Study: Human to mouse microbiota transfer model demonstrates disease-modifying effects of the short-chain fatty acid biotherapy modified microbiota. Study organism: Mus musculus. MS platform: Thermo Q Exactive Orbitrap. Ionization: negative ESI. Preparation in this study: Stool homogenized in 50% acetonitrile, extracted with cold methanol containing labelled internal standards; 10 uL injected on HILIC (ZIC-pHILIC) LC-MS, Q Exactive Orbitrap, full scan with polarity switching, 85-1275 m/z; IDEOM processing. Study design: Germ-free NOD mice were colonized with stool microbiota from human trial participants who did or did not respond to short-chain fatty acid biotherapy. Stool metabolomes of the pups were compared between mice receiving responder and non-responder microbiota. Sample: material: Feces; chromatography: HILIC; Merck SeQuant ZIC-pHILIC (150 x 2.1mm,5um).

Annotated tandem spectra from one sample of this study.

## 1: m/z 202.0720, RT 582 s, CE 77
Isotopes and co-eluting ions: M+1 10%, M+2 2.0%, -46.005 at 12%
59.013 (rel. 382) (C2H3O2- (loss of C6H9NO3))
71.014 (rel. 186) (C3H3O2- (loss of C5H9NO3))
79.957 (rel. 213)
80.965 (rel. 161)
84.045 (rel. 999) (C4H6NO- (loss of C4H6O4))
85.029 (rel. 171) (C4H5O2- (loss of C4H7NO3))
87.009 (rel. 135) (C3H3O3- (loss of C5H9NO2))
116.072 (rel. 294) (C5H10NO2- (loss of C3H2O3))
129.103 (rel. 182)
139.113 (rel. 274)
140.072 (rel. 224) (C7H10NO2- (loss of CH2O3))
156.067 (rel. 248) (C7H10NO3- (loss of CH2O2))
173.093 (rel. 341)
202.072 (rel. 623) (precursor)
Result: The ion is C8H12NO5-. Estimated probability 0.99.

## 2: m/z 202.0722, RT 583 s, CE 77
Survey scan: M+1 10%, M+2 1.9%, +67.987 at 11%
59.013 (rel. 358) (C2H3O2- (loss of C6H9NO3))
71.014 (rel. 175) (C3H3O2- (loss of C5H9NO3))
79.957 (rel. 164)
80.965 (rel. 114)
84.045 (rel. 999) (C4H6NO- (loss of C4H6O4))
85.029 (rel. 129) (C4H5O2- (loss of C4H7NO3))
110.061 (rel. 108) (C6H8NO- (loss of C2H4O4))
116.072 (rel. 220) (C5H10NO2- (loss of C3H2O3))
129.103 (rel. 162)
139.113 (rel. 200)
140.072 (rel. 196) (C7H10NO2- (loss of CH2O3))
156.066 (rel. 252) (C7H10NO3- (loss of CH2O2))
173.093 (rel. 288)
202.072 (rel. 654) (precursor)
Result: The ion is C8H12NO5-. Estimated probability 0.99.

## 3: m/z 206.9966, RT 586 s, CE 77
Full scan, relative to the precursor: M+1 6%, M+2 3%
57.034 (rel. 278) (C3H5O- (loss of C3H2O5S))
69.034 (rel. 57) (C4H5O- (loss of C2H2O5S))
71.050 (rel. 71) (C4H7O- (loss of C2O5S))
79.957 (rel. 999)
80.965 (rel. 410) (HO3S- (loss of C6H6O3))
81.953 (rel. 56)
82.961 (rel. 23)
85.029 (rel. 531) (C4H5O2- (loss of C2H2O4S))
86.033 (rel. 29)
97.029 (rel. 51) (C5H5O2- (loss of CH2O4S))
99.045 (rel. 83) (C5H7O2- (loss of CO4S))
113.024 (rel. 337) (C5H5O3- (loss of CH2O3S))
127.040 (rel. 25)
206.997 (rel. 61) (precursor)
Result: The ion is C6H7O6S-. Estimated probability 1.00.

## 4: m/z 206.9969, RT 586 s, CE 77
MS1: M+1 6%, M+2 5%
57.034 (rel. 267) (C3H5O- (loss of C3H2O5S))
59.013 (rel. 21)
69.034 (rel. 49) (C4H5O- (loss of C2H2O5S))
71.050 (rel. 64) (C4H7O- (loss of C2O5S))
79.957 (rel. 999)
80.965 (rel. 315) (HO3S- (loss of C6H6O3))
85.029 (rel. 531) (C4H5O2- (loss of C2H2O4S))
86.033 (rel. 23)
97.029 (rel. 49) (C5H5O2- (loss of CH2O4S))
99.045 (rel. 73) (C5H7O2- (loss of CO4S))
113.024 (rel. 325) (C5H5O3- (loss of CH2O3S))
206.997 (rel. 72) (precursor)
Result: The ion is C6H7O6S-. Estimated probability 1.00.

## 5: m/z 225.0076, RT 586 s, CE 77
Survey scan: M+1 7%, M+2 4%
57.034 (rel. 96) (C3H5O- (loss of C3H4O6S))
79.957 (rel. 315)
80.965 (rel. 999) (HO3S- (loss of C6H8O4))
82.030 (rel. 229)
83.050 (rel. 54) (C5H7O- (loss of CH2O6S))
85.029 (rel. 255) (C4H5O2- (loss of C2H4O5S))
87.009 (rel. 78) (C3H3O3- (loss of C3H6O4S))
99.045 (rel. 43) (C5H7O2- (loss of CH2O5S))
106.981 (rel. 31)
113.024 (rel. 197) (C5H5O3- (loss of CH4O4S))
120.960 (rel. 34)
181.098 (rel. 116)
194.997 (rel. 93) (C5H7O6S- (loss of CH2O))
225.007 (rel. 185) (precursor)
Result: Ion C6H9O7S-, likely [M-H]- of C6H10O7S; structure open. Estimated probability 0.98.

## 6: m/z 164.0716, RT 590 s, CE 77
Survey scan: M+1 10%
72.009 (rel. 512) (C2H2NO2- (loss of C7H8))
72.993 (rel. 55)
77.006 (rel. 30)
79.957 (rel. 305)
80.965 (rel. 22)
101.024 (rel. 33)
119.050 (rel. 33) (C8H7O- (loss of CH3NO))
147.045 (rel. 999) (C9H7O2- (loss of NH3))
148.048 (rel. 130)
164.072 (rel. 345) (precursor)
Result: Phenylalanine, C9H11NO2, [M-H]-, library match (level 2). SMILES NC(Cc1ccccc1)C(=O)O

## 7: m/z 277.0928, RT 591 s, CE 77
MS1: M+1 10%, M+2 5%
59.013 (rel. 486) (C2H3O2-)
71.014 (rel. 999) (C3H3O2-)
73.029 (rel. 916) (C3H5O2-)
79.957 (rel. 513)
80.965 (rel. 695)
85.029 (rel. 416) (C4H5O2- (loss of C7H12O6))
87.009 (rel. 251) (C3H3O3- (loss of C8H14O5))
89.024 (rel. 245) (C3H5O3- (loss of C8H12O5))
97.029 (rel. 220) (C5H5O2- (loss of C6H12O6))
99.045 (rel. 222) (C5H7O2- (loss of C6H10O6))
113.024 (rel. 236) (C5H5O3- (loss of C6H12O5))
115.040 (rel. 178) (C5H7O3- (loss of C6H10O5))
116.072 (rel. 668)
277.092 (rel. 347) (precursor)
Result: The ion is C11H17O8-. Estimated probability 0.93.

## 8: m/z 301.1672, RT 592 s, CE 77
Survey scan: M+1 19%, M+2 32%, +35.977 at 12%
73.029 (rel. 365) (C3H5O2-)
95.050 (rel. 189) (C6H7O-)
97.066 (rel. 999) (C6H9O-)
127.113 (rel. 358) (C8H15O- (loss of C7H10O5))
141.092 (rel. 703) (C8H13O2- (loss of C7H12O4))
149.024 (rel. 169) (C8H5O3- (loss of C7H20O3))
153.092 (rel. 234) (C9H13O2- (loss of C6H12O4))
171.102 (rel. 364) (C9H15O3- (loss of C6H10O3))
221.155 (rel. 315) (C14H21O2- (loss of CH4O4))
239.165 (rel. 245) (C14H23O3- (loss of CH2O3))
265.144 (rel. 178) (C15H21O4- (loss of 2 H2O))
283.155 (rel. 873) (C15H23O5- (loss of H2O))
284.158 (rel. 165)
301.166 (rel. 672) (precursor)
Result: Ion C15H25O6-, likely [M-H]- of C15H26O6; structure open. Estimated probability 0.99.
